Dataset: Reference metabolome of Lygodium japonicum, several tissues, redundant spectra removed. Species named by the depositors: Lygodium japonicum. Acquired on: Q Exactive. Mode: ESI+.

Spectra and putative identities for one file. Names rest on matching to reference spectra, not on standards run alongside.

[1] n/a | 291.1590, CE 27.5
over 25%: m/z 147.0441 [C9H7O2+], 159.1169 [C12H15+], 147.1168 [C11H15+], 145.1012 [C11H13+], 291.1595 [C17H23O4+ precursor], 105.0703 [C8H9+], 119.0858 [C9H11+], 157.1013 [C12H13+], 119.0494 [C8H7O+], 131.0856 [C10H11+]
5 to 25%: m/z 91.0548 [C7H7+], 273.1483 [C17H21O3+ (H2O lost)], 69.0343 [C4H5O+], 117.0701 [C9H9+], 143.0859 [C11H11+], 129.0700 [C10H9+], 171.1168 [C13H15+], 81.0342 [C5H5O+]
Interpretation: Ion formula C17H23O4+; adduct and structure open.

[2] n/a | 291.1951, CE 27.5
over 25%: m/z 291.1954 [C18H27O3+ precursor], 81.0706 [C6H9+], 273.1848 [C18H25O2+ (H2O lost)], 93.0704 [C7H9+], 91.0548 [C7H7+], 67.0550 [C5H7+], 79.0549 [C6H7+], 105.0703 [C8H9+], 95.0860 [C7H11+]
5 to 25%: m/z 107.0859 [C8H11+], 55.0551 [C4H7+], 119.0858 [C9H11+], 133.1013 [C10H13+], 69.0707 [C5H9+], 121.1015 [C9H13+], 245.1899, 109.1017 [C8H13+], 109.0652 [C7H9O+]
Interpretation: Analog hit: FA 18:3;O2 | [M+H-H2O]+ | delta -2.0157 | -H2. That gives C18H27O3+. The link is tentative.

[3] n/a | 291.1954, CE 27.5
over 25%: m/z 151.0754 [C9H11O2+], 207.1380 [C13H19O2+ (C5H8O lost)], 291.1955 [C18H27O3+ precursor], 111.0808 [C7H11O+], 233.1536 [C15H21O2+ (C3H6O lost)], 123.0807 [C8H11O+], 189.1274 [C13H17O+]
5 to 25%: m/z 95.0861 [C7H11+], 107.0495 [C7H7O+], 93.0705 [C7H9+], 191.1431 [C13H19O+], 79.0549 [C6H7+], 105.0703 [C8H9+], 197.1172 [C11H17O3+ (C7H10 lost)], 119.0857 [C9H11+], 55.0551 [C4H7+], 107.0860 [C8H11+], 81.0706 [C6H9+]
Interpretation: Ion formula C18H27O3+; adduct and structure open.

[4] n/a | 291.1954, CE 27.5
over 25%: m/z 167.1068 [C10H15O2+], 121.1015 [C9H13+], 291.1952 [C18H27O3+ precursor], 109.0651 [C7H9O+], 107.0860 [C8H11+], 93.0703 [C7H9+], 105.0704 [C8H9+], 79.0549 [C6H7+], 81.0705 [C6H9+]
5 to 25%: m/z 135.0807 [C9H11O+], 95.0860 [C7H11+], 233.1532, 149.0964 [C10H13O+], 273.1852 [C18H25O2+ (H2O lost)], 97.0655 [C6H9O+], 91.0548 [C7H7+], 69.0707 [C5H9+], 69.0986
Interpretation: Level 3: related to FA 18:4;O, with -H2 (-2.0157 Da). Likely C18H26O3, observed as [M+H]+. Treat the relationship as a lead only.

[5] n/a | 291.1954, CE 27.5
over 25%: m/z 151.0754 [C9H11O2+], 207.1380 [C13H19O2+ (C5H8O lost)], 123.0807 [C8H11O+], 291.1952 [C18H27O3+ precursor], 189.1274 [C13H17O+]
5 to 25%: m/z 111.0808 [C7H11O+], 95.0860 [C7H11+], 105.0703 [C8H9+], 197.1171 [C11H17O3+ (C7H10 lost)], 93.0704 [C7H9+], 145.1012 [C11H13+], 81.0706 [C6H9+], 119.0858 [C9H11+], 233.1538 [C15H21O2+ (C3H6O lost)], 109.0651 [C7H9O+], 133.1013 [C10H13+], 192.1144, 107.0859 [C8H11+]
Interpretation: Ion formula C18H27O3+; adduct and structure open.

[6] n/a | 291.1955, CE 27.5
over 25%: m/z 109.0652 [C7H9O+], 291.1953 [C18H27O3+ precursor], 81.0706 [C6H9+], 135.0805 [C9H11O+], 95.0497 [C6H7O+], 79.0549 [C6H7+], 67.0551 [C5H7+], 91.0548 [C7H7+], 273.1851 [C18H25O2+ (H2O lost)], 93.0704 [C7H9+], 107.0496 [C7H7O+], 105.0704 [C8H9+], 107.0859 [C8H11+]
5 to 25%: m/z 55.0551 [C4H7+], 55.0187 [C3H3O+], 131.0857 [C10H11+], 119.0857 [C9H11+], 117.0700 [C9H9+]
Interpretation: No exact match. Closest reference: FA 18:3;O2 ([M+H-H2O]+ 293.2111), shifted by -2.0157 (-H2). That gives C18H27O3+. The formula is firmer than the structure.

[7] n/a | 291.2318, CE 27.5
over 25%: m/z 93.0704 [C7H9+], 291.2315 [C19H31O2+ precursor], 79.0550 [C6H7+], 135.1170 [C10H15+], 107.0860 [C8H11+], 121.1014 [C9H13+], 81.0706 [C6H9+], 149.1327 [C11H17+], 67.0550 [C5H7+], 95.0861 [C7H11+], 91.0548 [C7H7+]
5 to 25%: m/z 105.0703 [C8H9+], 69.0707 [C5H9+], 55.0551 [C4H7+], 133.1013 [C10H13+], 109.1016 [C8H13+], 119.0858 [C9H11+], 259.2063 [C18H27O+ (CH4O lost)]
Interpretation: Ion formula C19H31O2+; adduct and structure open. Likely class: Fatty Acyls.

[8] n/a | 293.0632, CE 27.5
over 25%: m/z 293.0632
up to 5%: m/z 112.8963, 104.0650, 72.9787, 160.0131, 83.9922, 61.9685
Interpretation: No annotation.

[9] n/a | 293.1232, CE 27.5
over 25%: m/z 131.0705 [C6H11O3+], 85.0291 [C4H5O2+], 113.0602 [C6H9O2+]
5 to 25%: m/z 95.0497 [C6H7O+], 67.0552 [C5H7+], 97.0292 [C5H5O2+], 69.0344 [C4H5O+], 145.0494 [C6H9O4+], 127.0394 [C6H7O3+], 57.0709 [C4H9+], 61.0293 [C2H5O2+], 109.0289 [C6H5O2+], 85.0655 [C5H9O+], 81.0341 [C5H5O+], 71.0498 [C4H7O+], 120.9953, 57.0344 [C3H5O+]
up to 5%: m/z 69.0707 [C5H9+]
Interpretation: C12H21O8+; most likely C12H20O8 as [M+H]+. No structure assigned.
Structure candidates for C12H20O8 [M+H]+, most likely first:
CC1(C)COC(=O)C1OC1OC(CO)C(O)C(O)C1O, p=0.20
none of these, p=0.80

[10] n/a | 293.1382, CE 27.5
over 25%: m/z 149.0234 [C8H5O3+]
5 to 25%: m/z 55.0551 [C4H7+], 131.0493 [C9H7O+], 203.0703 [C12H11O3+ (C4H10O2 lost)], 175.0755 [C11H11O2+], 73.0656 [C4H9O+], 103.0546 [C8H7+], 121.0286 [C7H5O2+], 97.0291 [C5H5O2+], 161.0597 [C10H9O2+]
up to 5%: m/z 91.0549 [C7H7+], 129.0701, 131.0856
Interpretation: Ion formula C16H21O5+; adduct and structure open.

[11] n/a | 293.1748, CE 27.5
over 25%: m/z 79.0550 [C6H7+], 91.0549 [C7H7+], 93.0705 [C7H9+], 67.0551 [C5H7+], 131.0857 [C10H11+], 117.0702 [C9H9+], 81.0706 [C6H9+], 105.0704 [C8H9+], 121.1016 [C9H13+], 159.1169 [C12H15+], 293.1750 [C17H25O4+ precursor], 173.1328 [C13H17+], 95.0861 [C7H11+], 201.1273 [C14H17O+ (C3H8O3 lost)], 107.0859 [C8H11+], 119.0859 [C9H11+], 183.1170 [C14H15+]
5 to 25%: m/z 141.0701 [C11H9+]
Interpretation: Ion formula C17H25O4+; adduct and structure open.

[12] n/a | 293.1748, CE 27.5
over 25%: m/z 79.0549 [C6H7+], 91.0548 [C7H7+], 93.0705 [C7H9+], 67.0551 [C5H7+], 131.0857 [C10H11+], 117.0702 [C9H9+], 81.0705 [C6H9+], 105.0703 [C8H9+], 121.1014 [C9H13+], 173.1327 [C13H17+], 119.0857 [C9H11+], 159.1170 [C12H15+], 201.1273 [C14H17O+ (C3H8O3 lost)], 107.0859 [C8H11+], 293.1751 [C17H25O4+ precursor], 95.0861 [C7H11+]
5 to 25%: m/z 95.0498 [C6H7O+], 123.0805 [C8H11O+]
Interpretation: Ion formula C17H25O4+; adduct and structure open.

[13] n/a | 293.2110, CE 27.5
over 25%: m/z 275.2006 [C18H27O2+ (H2O lost)], 81.0706 [C6H9+], 67.0551 [C5H7+], 293.2108 [C18H29O3+ precursor], 79.0549 [C6H7+], 93.0704 [C7H9+], 55.0551 [C4H7+], 91.0548 [C7H7+], 95.0861 [C7H11+], 95.0497 [C6H7O+], 105.0703 [C8H9+], 69.0707 [C5H9+], 107.0860 [C8H11+], 119.0858 [C9H11+], 109.1015 [C8H13+], 121.1014 [C9H13+], 137.0961 [C9H13O+], 133.1013 [C10H13+]
Interpretation: Ion formula C18H29O3+; adduct and structure open. Likely class: Fatty Acyls.

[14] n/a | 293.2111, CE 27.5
over 25%: m/z 67.0551 [C5H7+], 81.0706 [C6H9+], 95.0861 [C7H11+], 293.2119 [C18H29O3+ precursor], 275.2008 [C18H27O2+ (H2O lost)], 93.0705 [C7H9+], 79.0550 [C6H7+], 109.1016 [C8H13+], 137.0963 [C9H13O+], 55.0551 [C4H7+], 91.0549 [C7H7+], 69.0707 [C5H9+]
5 to 25%: m/z 107.0860 [C8H11+], 105.0703 [C8H9+], 83.0863 [C6H11+], 95.0499 [C6H7O+], 133.1014 [C10H13+], 121.1015 [C9H13+]
Interpretation: Ion formula C18H29O3+; adduct and structure open. Likely class: Fatty Acyls.

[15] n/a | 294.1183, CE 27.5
over 25%: m/z 115.0393 [C5H7O3+], 97.0289 [C5H5O2+]
5 to 25%: m/z 69.0343 [C4H5O+], 85.0292 [C4H5O2+]
Interpretation: C11H20NO8+; most likely C11H16O8 as [M+NH4]+. No structure assigned.
Structure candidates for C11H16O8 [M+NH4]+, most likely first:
Ranunculin, O=C1C=CC(COC2OC(CO)C(O)C(O)C2O)O1, p=0.32
O=C1OCC=C1COC1OC(CO)C(O)C(O)C1O, p=0.04
Siphonoside, O=C1C=C(COC2OC(CO)C(O)C(O)C2O)CO1, p=0.04
CC1=CC(OC2OC(CO)C(O)C(O)C2O)OC1=O (in silico), p=0.03
none of these, p=0.57

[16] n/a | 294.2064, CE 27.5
over 25%: m/z 137.0598 [C8H9O2+]
5 to 25%: m/z 122.0365
Interpretation: Ion formula C17H28NO3+; adduct and structure open. Likely class: Phenols.

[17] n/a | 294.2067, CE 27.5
over 25%: m/z 137.0598 [C8H9O2+]
5 to 25%: m/z 122.0365
Interpretation: Ion formula C17H28NO3+; adduct and structure open. Likely class: Phenols.

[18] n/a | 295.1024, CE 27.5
over 25%: m/z 73.0292 [C3H5O2+], 85.0291 [C4H5O2+], 97.0290 [C5H5O2+], 69.0343 [C4H5O+], 133.0286 [C8H5O2+], 115.0393 [C5H7O3+], 57.0344 [C3H5O+], 105.0340 [C7H5O+]
5 to 25%: m/z 127.0390 [C6H7O3+], 133.0499 [C5H9O4+], 61.0293 [C2H5O2+], 151.0393 [C8H7O3+], 145.0498 [C6H9O4+], 71.0137 [C3H3O2+], 109.0288 [C6H5O2+], 81.0340 [C5H5O+], 107.0499 [C7H7O+], 79.0550 [C6H7+]
Interpretation: Ion formula C11H19O9+; adduct and structure open.
Structure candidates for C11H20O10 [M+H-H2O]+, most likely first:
Vicianose, OC1COC(OCC2OC(O)C(O)C(O)C2O)C(O)C1O, p=0.15
O=CC(O)C(O)C(O)COC1OC(CO)C(O)C(O)C1O, p=0.03
none of these, p=0.82

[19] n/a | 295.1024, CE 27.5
over 25%: m/z 73.0292 [C3H5O2+], 85.0291 [C4H5O2+], 97.0289 [C5H5O2+], 115.0393 [C5H7O3+], 69.0343 [C4H5O+], 57.0344 [C3H5O+]
5 to 25%: m/z 133.0496 [C5H9O4+], 61.0293 [C2H5O2+], 127.0391 [C6H7O3+], 145.0495 [C6H9O4+], 71.0136 [C3H3O2+]
up to 5%: m/z 87.0448 [C4H7O2+], 163.0598 [C6H11O5+], 81.0341 [C5H5O+], 109.0287 [C6H5O2+], 97.1017, 99.0445
Interpretation: Ion formula C11H19O9+; adduct and structure open.
Structure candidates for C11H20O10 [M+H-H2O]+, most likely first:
Vicianose, OC1COC(OCC2OC(O)C(O)C(O)C2O)C(O)C1O, p=0.15
O=CC(O)C(O)C(O)COC1OC(CO)C(O)C(O)C1O, p=0.03
none of these, p=0.82

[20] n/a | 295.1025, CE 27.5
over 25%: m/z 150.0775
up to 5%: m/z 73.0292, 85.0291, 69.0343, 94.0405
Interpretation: No confident match or formula.

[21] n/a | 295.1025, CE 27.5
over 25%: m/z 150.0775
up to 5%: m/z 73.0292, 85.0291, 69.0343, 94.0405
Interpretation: No confident match or formula.

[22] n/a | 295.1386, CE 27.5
over 25%: m/z 85.0290 [C4H5O2+]
5 to 25%: m/z 97.0289 [C5H5O2+], 69.0343 [C4H5O+], 145.0496 [C6H9O4+], 127.0390 [C6H7O3+], 87.0810 [C5H11O+], 69.0707 [C5H9+], 61.0292 [C2H5O2+], 109.0287 [C6H5O2+], 57.0344 [C3H5O+], 81.0341 [C5H5O+], 73.0290 [C3H5O2+], 91.0395 [C3H7O3+]
up to 5%: m/z 99.0442 [C5H7O2+], 55.0187, 163.0607
Interpretation: C12H23O8+; most likely C12H22O8 as [M+H]+. No structure assigned.

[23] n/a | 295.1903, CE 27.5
over 25%: m/z 91.0548 [C7H7+], 119.0858 [C9H11+], 93.0704 [C7H9+], 67.0550 [C5H7+], 79.0549 [C6H7+], 81.0705 [C6H9+], 95.0860 [C7H11+], 185.1326 [C14H17+], 105.0703 [C8H9+], 295.1882 [C17H27O4+ precursor], 57.0344 [C3H5O+], 97.0653 [C6H9O+], 117.0702 [C9H9+], 107.0860 [C8H11+], 203.1431 [C14H19O+ (C3H8O3 lost)], 131.0856 [C10H11+], 55.0551 [C4H7+]
5 to 25%: m/z 133.1012 [C10H13+]
Interpretation: Ion formula C17H27O4+; adduct and structure open.

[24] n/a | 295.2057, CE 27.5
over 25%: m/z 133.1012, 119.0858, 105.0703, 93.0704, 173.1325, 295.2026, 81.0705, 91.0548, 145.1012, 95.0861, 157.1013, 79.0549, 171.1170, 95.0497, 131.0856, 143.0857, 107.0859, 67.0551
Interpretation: Not annotated.

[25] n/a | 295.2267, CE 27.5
over 25%: m/z 135.0806 [C9H11O+], 105.0703 [C8H9+], 79.0549 [C6H7+], 179.1431 [C12H19O+], 133.0649 [C9H9O+], 165.0371, 93.0704 [C7H9+], 67.0551 [C5H7+], 81.0706 [C6H9+], 71.0863 [C5H11+], 91.0548 [C7H7+], 69.0707 [C5H9+], 134.0728 [C9H10O+•], 95.0861 [C7H11+]
5 to 25%: m/z 135.1169 [C10H15+], 277.1621, 121.1015 [C9H13+], 55.0551 [C4H7+]
Interpretation: C18H31O3+; most likely C18H30O3 as [M+H]+. No structure assigned.

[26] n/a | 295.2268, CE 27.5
over 25%: m/z 81.0706 [C6H9+], 67.0551 [C5H7+], 93.0704 [C7H9+], 79.0549 [C6H7+], 91.0548 [C7H7+], 295.2271 [C18H31O3+ precursor], 95.0861 [C7H11+], 277.2163 [C18H29O2+ (H2O lost)], 55.0551 [C4H7+], 105.0703 [C8H9+], 69.0707 [C5H9+], 133.1013 [C10H13+], 119.0859 [C9H11+], 107.0859 [C8H11+], 95.0497 [C6H7O+], 121.1014 [C9H13+], 83.0498 [C5H7O+]
5 to 25%: m/z 109.1016 [C8H13+]
Interpretation: C18H31O3+; most likely C18H30O3 as [M+H]+. No structure assigned.

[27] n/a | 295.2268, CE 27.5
over 25%: m/z 93.0704 [C7H9+], 81.0706 [C6H9+], 91.0548 [C7H7+], 67.0551 [C5H7+], 119.0858 [C9H11+], 79.0550 [C6H7+], 95.0861 [C7H11+], 105.0703 [C8H9+], 55.0551 [C4H7+], 277.2177 [C18H29O2+ (H2O lost)], 107.0860 [C8H11+], 69.0707 [C5H9+], 133.1014 [C10H13+], 121.1015 [C9H13+], 185.1326, 95.0496 [C6H7O+], 131.0858 [C10H11+]
5 to 25%: m/z 97.0654 [C6H9O+]
Interpretation: Tentative: FA 18:3;O (C18H30O3, [M+H]+).

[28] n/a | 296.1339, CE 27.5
over 25%: m/z 69.0343 [C4H5O+], 81.0341 [C5H5O+], 99.0445 [C5H7O2+]
5 to 25%: m/z 85.0291 [C4H5O2+], 97.0290 [C5H5O2+], 243.0865 [C11H15O6+ (2 H2O + NH3 lost)], 95.0498 [C6H7O+], 123.0443 [C7H7O2+]
up to 5%: m/z 225.0758
Interpretation: C11H22NO8+; most likely C11H18O8 as [M+NH4]+. No structure assigned. Likely class: Organooxygen compounds.
Structure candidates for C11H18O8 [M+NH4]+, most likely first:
O=CCC(C=O)COC1OC(C(O)CO)C(O)C1O, p=0.14
C=C(CCOC1OC(CO)C(O)C(O)C1O)C(=O)O, p=0.04
none of these, p=0.82

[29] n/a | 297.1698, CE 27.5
over 25%: m/z 105.0704 [C8H9+], 119.0858 [C9H11+], 297.1686 [C16H25O5+ precursor], 107.0859 [C8H11+], 93.0705 [C7H9+], 71.0499 [C4H7O+], 91.0548 [C7H7+], 81.0706 [C6H9+], 173.0963, 145.1011 [C11H13+], 121.1013 [C9H13+], 69.0343 [C4H5O+], 131.0859 [C10H11+], 79.0550 [C6H7+], 163.1119 [C11H15O+], 177.1275 [C12H17O+], 95.0861 [C7H11+], 279.1590
Interpretation: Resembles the [M+H]+ spectrum of Deoxyartemisinin (CC1CCC2C(C)C(=O)OC3OC4(C)CCC1C32O4, m/z 267.1591); the precursor differs by +CH2O. Formula C16H24O5, [M+H]+. Treat the relationship as a lead only.
